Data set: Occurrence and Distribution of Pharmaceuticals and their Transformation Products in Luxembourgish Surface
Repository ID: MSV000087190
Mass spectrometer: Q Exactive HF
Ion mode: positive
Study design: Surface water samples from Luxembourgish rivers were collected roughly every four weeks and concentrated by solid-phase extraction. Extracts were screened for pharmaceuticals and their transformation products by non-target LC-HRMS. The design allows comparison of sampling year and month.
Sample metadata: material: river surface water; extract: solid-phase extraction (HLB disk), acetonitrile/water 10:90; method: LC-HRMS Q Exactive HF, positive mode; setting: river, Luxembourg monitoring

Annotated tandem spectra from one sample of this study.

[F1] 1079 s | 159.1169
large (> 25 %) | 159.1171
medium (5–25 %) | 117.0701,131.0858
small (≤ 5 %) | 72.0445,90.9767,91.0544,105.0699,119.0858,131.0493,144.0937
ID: The ion is C12H15+.
Annotated peaks: 91.0544: C7H7+ (C5H8 lost); 105.0699: C8H9+ (C4H6 lost); 117.0701: C9H9+ (C3H6 lost); 119.0858: C9H11+ (C3H4 lost); 131.0858: C10H11+ (C2H4 lost); 144.0937: C11H12+•; 159.1171: C12H15+ precursor

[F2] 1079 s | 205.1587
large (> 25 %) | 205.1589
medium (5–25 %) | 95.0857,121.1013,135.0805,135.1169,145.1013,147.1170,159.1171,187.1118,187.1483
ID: The ion is C14H21O+.
Annotated peaks: 95.0857: C7H11+; 121.1013: C9H13+ (C5H8O lost); 135.0805: C9H11O+ (C5H10 lost); 135.1169: C10H15+ (C4H6O lost); 145.1013: C11H13+ (C3H8O lost); 147.1170: C11H15+ (C3H6O lost); 159.1171: C12H15+ (C2H6O lost); 187.1483: C14H19+ (H2O lost); 205.1589: C14H21O+ precursor

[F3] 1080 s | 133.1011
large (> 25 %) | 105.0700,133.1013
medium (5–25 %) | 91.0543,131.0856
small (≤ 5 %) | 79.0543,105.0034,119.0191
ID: The ion is C10H13+.
Annotated peaks: 79.0543: C6H7+ (C4H6 lost); 91.0543: C7H7+ (C3H6 lost); 105.0700: C8H9+ (C2H4 lost); 133.1013: C10H13+ precursor

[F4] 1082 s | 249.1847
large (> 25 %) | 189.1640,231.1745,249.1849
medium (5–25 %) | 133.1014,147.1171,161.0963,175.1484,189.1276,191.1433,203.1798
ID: Likely formula C16H24O2 ([M+H]+, ion C16H25O2+).
Annotated peaks: 133.1014: C10H13+; 147.1171: C11H15+; 161.0963: C11H13O+ (C5H12O lost); 175.1484: C13H19+ (C3H6O2 lost); 189.1276: C13H17O+ (C3H8O lost); 189.1640: C14H21+ (C2H4O2 lost); 191.1433: C13H19O+ (C3H6O lost); 203.1798: C15H23+ (CH2O2 lost); 231.1745: C16H23O+ (H2O lost); 249.1849: C16H25O2+ precursor

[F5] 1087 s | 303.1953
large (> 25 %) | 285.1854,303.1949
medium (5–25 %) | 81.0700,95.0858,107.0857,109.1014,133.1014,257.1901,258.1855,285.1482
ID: The ion is C19H27O3+.
Annotated peaks: 81.0700: C6H9+; 95.0858: C7H11+; 107.0857: C8H11+; 109.1014: C8H13+; 133.1014: C10H13+; 257.1901: C18H25O+ (CH2O2 lost); 285.1854: C19H25O2+ (H2O lost); 303.1949: C19H27O3+ precursor

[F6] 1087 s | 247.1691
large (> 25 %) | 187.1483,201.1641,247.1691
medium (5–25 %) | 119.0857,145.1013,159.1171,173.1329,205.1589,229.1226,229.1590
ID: The ion is C16H23O2+.
Annotated peaks: 119.0857: C9H11+; 145.1013: C11H13+; 159.1171: C12H15+ (C4H8O2 lost); 173.1329: C13H17+ (C3H6O2 lost); 187.1483: C14H19+ (C2H4O2 lost); 201.1641: C15H21+ (CH2O2 lost); 205.1589: C14H21O+ (C2H2O lost); 229.1590: C16H21O+ (H2O lost); 247.1691: C16H23O2+ precursor

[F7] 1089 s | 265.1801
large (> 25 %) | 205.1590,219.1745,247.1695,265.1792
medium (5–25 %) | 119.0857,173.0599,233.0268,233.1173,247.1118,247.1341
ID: The ion is C16H25O3+.
Annotated peaks: 119.0857: C9H11+; 205.1590: C14H21O+ (C2H4O2 lost); 219.1745: C15H23O+ (CH2O2 lost); 247.1695: C16H23O2+ (H2O lost); 265.1792: C16H25O3+ precursor

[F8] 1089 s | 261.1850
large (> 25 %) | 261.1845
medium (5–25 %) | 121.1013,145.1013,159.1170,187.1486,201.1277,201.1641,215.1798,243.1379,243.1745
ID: The ion is C17H25O2+.
Annotated peaks: 121.1013: C9H13+; 145.1013: C11H13+; 159.1170: C12H15+; 187.1486: C14H19+ (C3H6O2 lost); 201.1277: C14H17O+ (C3H8O lost); 201.1641: C15H21+ (C2H4O2 lost); 215.1798: C16H23+ (CH2O2 lost); 243.1745: C17H23O+ (H2O lost); 261.1845: C17H25O2+ precursor

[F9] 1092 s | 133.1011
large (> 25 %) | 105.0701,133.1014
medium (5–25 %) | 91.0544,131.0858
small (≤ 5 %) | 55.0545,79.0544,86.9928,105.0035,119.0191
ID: The ion is C10H13+.
Annotated peaks: 55.0545: C4H7+ (C6H6 lost); 79.0544: C6H7+ (C4H6 lost); 91.0544: C7H7+ (C3H6 lost); 105.0701: C8H9+ (C2H4 lost); 133.1014: C10H13+ precursor

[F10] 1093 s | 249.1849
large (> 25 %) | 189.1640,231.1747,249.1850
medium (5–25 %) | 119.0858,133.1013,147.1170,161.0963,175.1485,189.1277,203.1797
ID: Likely formula C16H24O2 ([M+H]+, ion C16H25O2+).
Annotated peaks: 119.0858: C9H11+; 133.1013: C10H13+; 147.1170: C11H15+; 161.0963: C11H13O+ (C5H12O lost); 175.1485: C13H19+ (C3H6O2 lost); 189.1277: C13H17O+ (C3H8O lost); 189.1640: C14H21+ (C2H4O2 lost); 203.1797: C15H23+ (CH2O2 lost); 231.1747: C16H23O+ (H2O lost); 249.1850: C16H25O2+ precursor

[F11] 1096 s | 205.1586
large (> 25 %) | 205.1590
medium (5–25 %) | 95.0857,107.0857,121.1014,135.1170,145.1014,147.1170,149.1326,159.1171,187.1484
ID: The ion is C14H21O+.
Annotated peaks: 95.0857: C7H11+; 107.0857: C8H11+ (C6H10O lost); 121.1014: C9H13+ (C5H8O lost); 135.1170: C10H15+ (C4H6O lost); 145.1014: C11H13+ (C3H8O lost); 147.1170: C11H15+ (C3H6O lost); 149.1326: C11H17+ (C3H4O lost); 159.1171: C12H15+ (C2H6O lost); 187.1484: C14H19+ (H2O lost); 205.1590: C14H21O+ precursor

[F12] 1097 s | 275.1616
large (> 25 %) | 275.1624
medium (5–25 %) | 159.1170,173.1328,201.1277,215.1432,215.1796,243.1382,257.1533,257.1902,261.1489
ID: The ion is C15H24NaO3+. This ion alone may not settle the call.
Annotated peaks: 159.1170: C12H15+; 173.1328: C13H17+; 201.1277: C14H17O+ (CH7NaO2 lost); 215.1432: C15H19O+ (H5NaO2 lost); 275.1624: C15H24NaO3+ precursor

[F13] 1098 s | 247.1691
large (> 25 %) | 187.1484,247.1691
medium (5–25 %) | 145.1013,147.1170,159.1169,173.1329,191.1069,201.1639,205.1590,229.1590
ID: The ion is C16H23O2+.
Annotated peaks: 145.1013: C11H13+; 147.1170: C11H15+; 159.1169: C12H15+ (C4H8O2 lost); 173.1329: C13H17+ (C3H6O2 lost); 187.1484: C14H19+ (C2H4O2 lost); 191.1069: C12H15O2+ (C4H8 lost); 201.1639: C15H21+ (CH2O2 lost); 205.1590: C14H21O+ (C2H2O lost); 229.1590: C16H21O+ (H2O lost); 247.1691: C16H23O2+ precursor

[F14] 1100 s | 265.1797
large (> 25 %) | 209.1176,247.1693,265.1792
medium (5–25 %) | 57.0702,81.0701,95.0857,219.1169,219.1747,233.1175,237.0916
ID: The ion is C16H25O3+.
Annotated peaks: 57.0702: C4H9+; 81.0701: C6H9+; 95.0857: C7H11+; 209.1176: C12H17O3+ (C4H8 lost); 219.1747: C15H23O+ (CH2O2 lost); 247.1693: C16H23O2+ (H2O lost); 265.1792: C16H25O3+ precursor

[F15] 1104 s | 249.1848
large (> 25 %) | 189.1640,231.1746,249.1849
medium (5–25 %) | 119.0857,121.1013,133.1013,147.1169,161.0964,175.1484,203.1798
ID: The ion is C16H25O2+.
Annotated peaks: 119.0857: C9H11+; 121.1013: C9H13+; 133.1013: C10H13+; 147.1169: C11H15+; 161.0964: C11H13O+ (C5H12O lost); 175.1484: C13H19+ (C3H6O2 lost); 189.1640: C14H21+ (C2H4O2 lost); 203.1798: C15H23+ (CH2O2 lost); 231.1746: C16H23O+ (H2O lost); 249.1849: C16H25O2+ precursor

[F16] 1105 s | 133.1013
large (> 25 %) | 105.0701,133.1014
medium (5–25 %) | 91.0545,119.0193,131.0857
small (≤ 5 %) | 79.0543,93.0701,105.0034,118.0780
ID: The ion is C10H13+. Possibly formed in the source.
Annotated peaks: 79.0543: C6H7+ (C4H6 lost); 91.0545: C7H7+ (C3H6 lost); 93.0701: C7H9+ (C3H4 lost); 105.0701: C8H9+ (C2H4 lost); 133.1014: C10H13+ precursor

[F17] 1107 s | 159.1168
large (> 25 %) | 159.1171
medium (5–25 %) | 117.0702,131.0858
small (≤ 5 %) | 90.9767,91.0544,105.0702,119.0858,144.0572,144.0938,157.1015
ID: The ion is C12H15+. Possibly formed in the source.
Annotated peaks: 91.0544: C7H7+ (C5H8 lost); 105.0702: C8H9+ (C4H6 lost); 117.0702: C9H9+ (C3H6 lost); 119.0858: C9H11+ (C3H4 lost); 131.0858: C10H11+ (C2H4 lost); 144.0938: C11H12+•; 159.1171: C12H15+ precursor

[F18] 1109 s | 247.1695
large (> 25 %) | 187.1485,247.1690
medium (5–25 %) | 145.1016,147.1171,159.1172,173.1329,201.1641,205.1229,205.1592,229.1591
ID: The ion is C16H23O2+.
Annotated peaks: 145.1016: C11H13+; 147.1171: C11H15+; 159.1172: C12H15+ (C4H8O2 lost); 173.1329: C13H17+ (C3H6O2 lost); 187.1485: C14H19+ (C2H4O2 lost); 201.1641: C15H21+ (CH2O2 lost); 205.1229: C13H17O2+ (C3H6 lost); 205.1592: C14H21O+ (C2H2O lost); 229.1591: C16H21O+ (H2O lost); 247.1690: C16H23O2+ precursor

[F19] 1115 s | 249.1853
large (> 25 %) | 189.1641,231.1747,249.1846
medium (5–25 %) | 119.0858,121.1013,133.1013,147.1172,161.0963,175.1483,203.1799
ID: The ion is C16H25O2+.
Annotated peaks: 119.0858: C9H11+; 121.1013: C9H13+; 133.1013: C10H13+; 147.1172: C11H15+; 161.0963: C11H13O+ (C5H12O lost); 175.1483: C13H19+ (C3H6O2 lost); 189.1641: C14H21+ (C2H4O2 lost); 203.1799: C15H23+ (CH2O2 lost); 231.1747: C16H23O+ (H2O lost); 249.1846: C16H25O2+ precursor

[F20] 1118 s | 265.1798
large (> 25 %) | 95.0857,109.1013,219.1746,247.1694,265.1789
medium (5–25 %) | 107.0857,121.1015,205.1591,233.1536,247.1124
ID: The ion is C16H25O3+.
Annotated peaks: 95.0857: C7H11+; 107.0857: C8H11+; 109.1013: C8H13+; 121.1015: C9H13+; 205.1591: C14H21O+ (C2H4O2 lost); 219.1746: C15H23O+ (CH2O2 lost); 233.1536: C15H21O2+ (CH4O lost); 247.1694: C16H23O2+ (H2O lost); 265.1789: C16H25O3+ precursor

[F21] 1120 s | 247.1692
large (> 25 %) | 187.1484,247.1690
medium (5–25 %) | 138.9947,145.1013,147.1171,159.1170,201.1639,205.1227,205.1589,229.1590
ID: The ion is C16H23O2+.
Annotated peaks: 145.1013: C11H13+; 147.1171: C11H15+; 159.1170: C12H15+ (C4H8O2 lost); 187.1484: C14H19+ (C2H4O2 lost); 201.1639: C15H21+ (CH2O2 lost); 205.1227: C13H17O2+ (C3H6 lost); 205.1589: C14H21O+ (C2H2O lost); 229.1590: C16H21O+ (H2O lost); 247.1690: C16H23O2+ precursor

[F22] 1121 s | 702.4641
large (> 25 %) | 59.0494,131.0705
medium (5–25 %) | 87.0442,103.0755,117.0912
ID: Likely formula C33H64O14 ([M+NH4]+, ion C33H68NO14+). Likely class: Carboxylic acids and derivatives.
Annotated peaks: 59.0494: C3H7O+; 87.0442: C4H7O2+; 103.0755: C5H11O2+; 117.0912: C6H13O2+; 131.0705: C6H11O3+

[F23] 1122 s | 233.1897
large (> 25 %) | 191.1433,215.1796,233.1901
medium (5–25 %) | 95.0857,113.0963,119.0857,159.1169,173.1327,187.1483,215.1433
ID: The ion is C16H25O+.
Annotated peaks: 95.0857: C7H11+; 113.0963: C7H13O+; 119.0857: C9H11+; 159.1169: C12H15+ (C4H10O lost); 173.1327: C13H17+ (C3H8O lost); 187.1483: C14H19+ (C2H6O lost); 191.1433: C13H19O+ (C3H6 lost); 215.1796: C16H23+ (H2O lost); 233.1901: C16H25O+ precursor

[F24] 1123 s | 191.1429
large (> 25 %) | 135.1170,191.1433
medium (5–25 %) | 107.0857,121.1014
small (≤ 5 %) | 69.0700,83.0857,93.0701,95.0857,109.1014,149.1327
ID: The ion is C13H19O+. Possibly an in-source product of F23.
Annotated peaks: 69.0700: C5H9+; 83.0857: C6H11+; 93.0701: C7H9+ (C6H10O lost); 95.0857: C7H11+ (C6H8O lost); 107.0857: C8H11+ (C5H8O lost); 109.1014: C8H13+ (C5H6O lost); 121.1014: C9H13+ (C4H6O lost); 135.1170: C10H15+ (C3H4O lost); 149.1327: C11H17+ (C2H2O lost); 191.1433: C13H19O+ precursor

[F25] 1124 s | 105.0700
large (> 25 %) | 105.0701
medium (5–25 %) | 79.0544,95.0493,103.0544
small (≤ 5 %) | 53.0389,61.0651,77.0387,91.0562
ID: The ion is C8H9+.
Annotated peaks: 53.0389: C4H5+ (C4H4 lost); 77.0387: C6H5+ (C2H4 lost); 79.0544: C6H7+ (C2H2 lost); 105.0701: C8H9+ precursor

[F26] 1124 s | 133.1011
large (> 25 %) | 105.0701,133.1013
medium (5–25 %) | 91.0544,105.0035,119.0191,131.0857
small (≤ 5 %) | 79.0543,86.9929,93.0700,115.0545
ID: The ion is C10H13+.
Annotated peaks: 79.0543: C6H7+ (C4H6 lost); 91.0544: C7H7+ (C3H6 lost); 93.0700: C7H9+ (C3H4 lost); 105.0701: C8H9+ (C2H4 lost); 133.1013: C10H13+ precursor

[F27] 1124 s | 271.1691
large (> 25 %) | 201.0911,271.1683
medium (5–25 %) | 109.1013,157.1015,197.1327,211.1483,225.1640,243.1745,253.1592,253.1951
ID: The ion is C18H23O2+.
Annotated peaks: 109.1013: C8H13+; 157.1015: C12H13+; 197.1327: C15H17+ (C3H6O2 lost); 201.0911: C13H13O2+ (C5H10 lost); 211.1483: C16H19+ (C2H4O2 lost); 225.1640: C17H21+ (CH2O2 lost); 243.1745: C17H23O+ (CO lost); 253.1592: C18H21O+ (H2O lost); 271.1683: C18H23O2+ precursor

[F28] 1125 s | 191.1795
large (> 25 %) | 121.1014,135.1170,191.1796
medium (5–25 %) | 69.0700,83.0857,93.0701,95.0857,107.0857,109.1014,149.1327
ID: The ion is C14H23+.
Annotated peaks: 69.0700: C5H9+; 83.0857: C6H11+; 93.0701: C7H9+ (C7H14 lost); 95.0857: C7H11+ (C7H12 lost); 107.0857: C8H11+ (C6H12 lost); 109.1014: C8H13+ (C6H10 lost); 121.1014: C9H13+ (C5H10 lost); 135.1170: C10H15+ (C4H8 lost); 149.1327: C11H17+ (C3H6 lost); 191.1796: C14H23+ precursor

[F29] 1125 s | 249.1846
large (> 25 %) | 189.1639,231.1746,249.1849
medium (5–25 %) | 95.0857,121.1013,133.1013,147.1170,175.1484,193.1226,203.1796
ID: The ion is C16H25O2+.
Annotated peaks: 95.0857: C7H11+; 121.1013: C9H13+; 133.1013: C10H13+; 147.1170: C11H15+; 175.1484: C13H19+ (C3H6O2 lost); 189.1639: C14H21+ (C2H4O2 lost); 193.1226: C12H17O2+ (C4H8 lost); 203.1796: C15H23+ (CH2O2 lost); 231.1746: C16H23O+ (H2O lost); 249.1849: C16H25O2+ precursor

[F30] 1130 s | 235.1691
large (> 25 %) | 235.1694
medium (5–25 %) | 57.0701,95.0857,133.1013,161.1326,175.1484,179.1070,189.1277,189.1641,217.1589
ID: The ion is C15H23O2+.
Annotated peaks: 57.0701: C4H9+; 95.0857: C7H11+; 133.1013: C10H13+; 161.1326: C12H17+ (C3H6O2 lost); 175.1484: C13H19+ (C2H4O2 lost); 179.1070: C11H15O2+ (C4H8 lost); 189.1277: C13H17O+ (C2H6O lost); 189.1641: C14H21+ (CH2O2 lost); 217.1589: C15H21O+ (H2O lost); 235.1694: C15H23O2+ precursor

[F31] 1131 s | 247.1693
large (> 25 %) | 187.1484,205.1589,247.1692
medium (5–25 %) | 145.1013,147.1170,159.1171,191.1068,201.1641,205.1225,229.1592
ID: The ion is C16H23O2+.
Annotated peaks: 145.1013: C11H13+; 147.1170: C11H15+; 159.1171: C12H15+ (C4H8O2 lost); 187.1484: C14H19+ (C2H4O2 lost); 191.1068: C12H15O2+ (C4H8 lost); 201.1641: C15H21+ (CH2O2 lost); 205.1225: C13H17O2+ (C3H6 lost); 205.1589: C14H21O+ (C2H2O lost); 229.1592: C16H21O+ (H2O lost); 247.1692: C16H23O2+ precursor

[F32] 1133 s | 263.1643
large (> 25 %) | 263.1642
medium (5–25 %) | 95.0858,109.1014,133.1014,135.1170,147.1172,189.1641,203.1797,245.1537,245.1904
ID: The ion is C16H23O3+.
Annotated peaks: 95.0858: C7H11+; 109.1014: C8H13+; 133.1014: C10H13+; 135.1170: C10H15+; 147.1172: C11H15+; 189.1641: C14H21+ (C2H2O3 lost); 245.1537: C16H21O2+ (H2O lost); 263.1642: C16H23O3+ precursor

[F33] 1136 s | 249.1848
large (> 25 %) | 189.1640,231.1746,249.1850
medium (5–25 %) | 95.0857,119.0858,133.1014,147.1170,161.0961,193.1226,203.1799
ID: The ion is C16H25O2+.
Annotated peaks: 95.0857: C7H11+; 119.0858: C9H11+; 133.1014: C10H13+; 147.1170: C11H15+; 161.0961: C11H13O+ (C5H12O lost); 189.1640: C14H21+ (C2H4O2 lost); 193.1226: C12H17O2+ (C4H8 lost); 203.1799: C15H23+ (CH2O2 lost); 231.1746: C16H23O+ (H2O lost); 249.1850: C16H25O2+ precursor

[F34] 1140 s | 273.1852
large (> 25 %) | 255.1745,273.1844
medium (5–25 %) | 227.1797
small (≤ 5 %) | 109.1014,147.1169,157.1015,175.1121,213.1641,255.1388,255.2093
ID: The ion is C18H25O2+.
Annotated peaks: 109.1014: C8H13+; 147.1169: C11H15+; 157.1015: C12H13+; 175.1121: C12H15O+ (C6H10O lost); 213.1641: C16H21+ (C2H4O2 lost); 227.1797: C17H23+ (CH2O2 lost); 255.1745: C18H23O+ (H2O lost); 273.1844: C18H25O2+ precursor

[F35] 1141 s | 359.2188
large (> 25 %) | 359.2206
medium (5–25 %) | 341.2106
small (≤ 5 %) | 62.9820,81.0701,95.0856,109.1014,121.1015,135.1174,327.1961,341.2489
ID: Likely formula C20H32O4 ([M+Na]+, ion C20H32NaO4+).
Annotated peaks: 81.0701: C6H9+; 95.0856: C7H11+; 109.1014: C8H13+; 121.1015: C9H13+; 135.1174: C10H15+; 341.2106: C20H30NaO3+ (H2O lost); 359.2206: C20H32NaO4+ precursor

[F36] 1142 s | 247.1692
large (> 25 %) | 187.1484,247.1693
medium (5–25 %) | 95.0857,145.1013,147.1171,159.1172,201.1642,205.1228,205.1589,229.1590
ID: The ion is C16H23O2+.
Annotated peaks: 95.0857: C7H11+; 145.1013: C11H13+; 147.1171: C11H15+; 159.1172: C12H15+ (C4H8O2 lost); 187.1484: C14H19+ (C2H4O2 lost); 201.1642: C15H21+ (CH2O2 lost); 205.1228: C13H17O2+ (C3H6 lost); 205.1589: C14H21O+ (C2H2O lost); 229.1590: C16H21O+ (H2O lost); 247.1693: C16H23O2+ precursor

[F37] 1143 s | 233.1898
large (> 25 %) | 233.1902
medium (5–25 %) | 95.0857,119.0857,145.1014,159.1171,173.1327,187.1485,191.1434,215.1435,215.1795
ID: The ion is C16H25O+.
Annotated peaks: 95.0857: C7H11+; 119.0857: C9H11+; 145.1014: C11H13+ (C5H12O lost); 159.1171: C12H15+ (C4H10O lost); 173.1327: C13H17+ (C3H8O lost); 187.1485: C14H19+ (C2H6O lost); 191.1434: C13H19O+ (C3H6 lost); 215.1795: C16H23+ (H2O lost); 233.1902: C16H25O+ precursor

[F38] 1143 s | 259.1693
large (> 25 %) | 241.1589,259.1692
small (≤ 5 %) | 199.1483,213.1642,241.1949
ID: The ion is C17H23O2+.
Annotated peaks: 199.1483: C15H19+ (C2H4O2 lost); 213.1642: C16H21+ (CH2O2 lost); 241.1589: C17H21O+ (H2O lost); 259.1692: C17H23O2+ precursor
